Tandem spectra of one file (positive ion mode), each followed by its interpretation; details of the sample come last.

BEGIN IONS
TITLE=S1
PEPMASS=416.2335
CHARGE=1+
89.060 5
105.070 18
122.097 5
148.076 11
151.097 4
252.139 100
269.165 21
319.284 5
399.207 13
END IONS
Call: Ion formula C26H30N3O2+; adduct and structure open. Likely class: Benzene and substituted derivatives. Eluted at 7.0 min.
Peak formulas, by exact mass: 105.070 C8H9+; 122.097 C8H12N+; 148.076 C9H10NO+; 252.139 C17H18NO+; 269.165 C17H21N2O+; 399.207 C26H27N2O2+ (loss of NH3)

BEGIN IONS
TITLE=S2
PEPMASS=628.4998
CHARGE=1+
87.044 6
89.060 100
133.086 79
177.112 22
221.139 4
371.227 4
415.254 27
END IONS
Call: C32H70NO10+; most likely C32H66O10 as [M+NH4]+. No structure assigned. Likely class: Organooxygen compounds. Eluted at 11.3 min.
Peak formulas, by exact mass: 87.044 C4H7O2+; 89.060 C4H9O2+; 133.086 C6H13O3+; 177.112 C8H17O4+; 221.139 C10H21O5+; 371.227 C16H35O9+; 415.254 C18H39O10+
Possible structures for C32H66O10 [M+NH4]+ (probability): 50% CCCCCCCCCCCCCCOCCOCCOCCOCCOCCOCCOCCOCCOCCO; 50% other

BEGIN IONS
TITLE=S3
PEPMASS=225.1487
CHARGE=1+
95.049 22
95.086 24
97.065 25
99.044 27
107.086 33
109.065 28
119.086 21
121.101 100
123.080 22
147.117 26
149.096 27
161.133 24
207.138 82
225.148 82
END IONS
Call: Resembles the [M+H]+ spectrum of Walleminone (C=C1CC(O)C(O)C(C)C(=O)CC2C1CC2(C)C, m/z 253.1798); the precursor differs by -C2H4. Ion C13H21O3+, neutral C13H20O3. The link is tentative. Eluted at 6.7 min.
Peak formulas, by exact mass: 95.049 C6H7O+; 95.086 C7H11+; 97.065 C6H9O+; 99.044 C5H7O2+; 107.086 C8H11+; 109.065 C7H9O+; 119.086 C9H11+; 121.101 C9H13+; 123.080 C8H11O+; 147.117 C11H15+ (loss of C2H6O3); 149.096 C10H13O+ (loss of C3H8O2); 161.133 C12H17+ (loss of CH2O2 + H2O); 207.138 C13H19O2+ (loss of H2O); 225.148 C13H21O3+ (precursor)

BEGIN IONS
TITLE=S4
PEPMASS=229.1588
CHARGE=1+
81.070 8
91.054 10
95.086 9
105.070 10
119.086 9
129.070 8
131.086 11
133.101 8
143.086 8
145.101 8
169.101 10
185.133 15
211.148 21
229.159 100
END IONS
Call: Ion formula C16H21O+; adduct and structure open. May be an in-source fragment. Eluted at 7.7 min.
Peak formulas, by exact mass: 81.070 C6H9+; 91.054 C7H7+; 95.086 C7H11+; 105.070 C8H9+; 119.086 C9H11+; 129.070 C10H9+; 131.086 C10H11+ (loss of C6H10O); 133.101 C10H13+ (loss of C6H8O); 143.086 C11H11+ (loss of C5H10O); 145.101 C11H13+ (loss of C5H8O); 169.101 C13H13+ (loss of C3H8O); 185.133 C14H17+ (loss of C2H4O); 211.148 C16H19+ (loss of H2O); 229.159 C16H21O+ (precursor)

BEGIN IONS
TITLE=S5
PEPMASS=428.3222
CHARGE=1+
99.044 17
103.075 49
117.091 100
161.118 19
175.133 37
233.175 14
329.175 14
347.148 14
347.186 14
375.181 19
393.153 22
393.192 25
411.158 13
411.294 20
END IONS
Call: C20H46NO8+; most likely C20H42O8 as [M+NH4]+. No structure assigned. Eluted at 6.6 min.
Peak formulas, by exact mass: 99.044 C5H7O2+; 103.075 C5H11O2+; 117.091 C6H13O2+; 161.118 C8H17O3+; 175.133 C9H19O3+; 233.175 C12H25O4+

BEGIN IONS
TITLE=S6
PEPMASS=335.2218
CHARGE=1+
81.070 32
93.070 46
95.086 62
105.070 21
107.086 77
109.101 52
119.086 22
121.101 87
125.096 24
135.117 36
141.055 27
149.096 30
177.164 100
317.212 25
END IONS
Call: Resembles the [M+H-H2O]+ spectrum of FA 18:3;O (m/z 277.2162); the precursor differs by +C2H2O2. That gives C20H31O4+. The link is tentative. Eluted at 7.7 min.
Peak formulas, by exact mass: 81.070 C6H9+; 93.070 C7H9+; 95.086 C7H11+; 105.070 C8H9+; 107.086 C8H11+; 109.101 C8H13+; 119.086 C9H11+; 121.101 C9H13+; 135.117 C10H15+; 149.096 C10H13O+; 177.164 C13H21+; 317.212 C20H29O3+ (loss of H2O)

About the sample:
Source given for the study: environmental samples
Mass spectrometer: Q Exactive
Study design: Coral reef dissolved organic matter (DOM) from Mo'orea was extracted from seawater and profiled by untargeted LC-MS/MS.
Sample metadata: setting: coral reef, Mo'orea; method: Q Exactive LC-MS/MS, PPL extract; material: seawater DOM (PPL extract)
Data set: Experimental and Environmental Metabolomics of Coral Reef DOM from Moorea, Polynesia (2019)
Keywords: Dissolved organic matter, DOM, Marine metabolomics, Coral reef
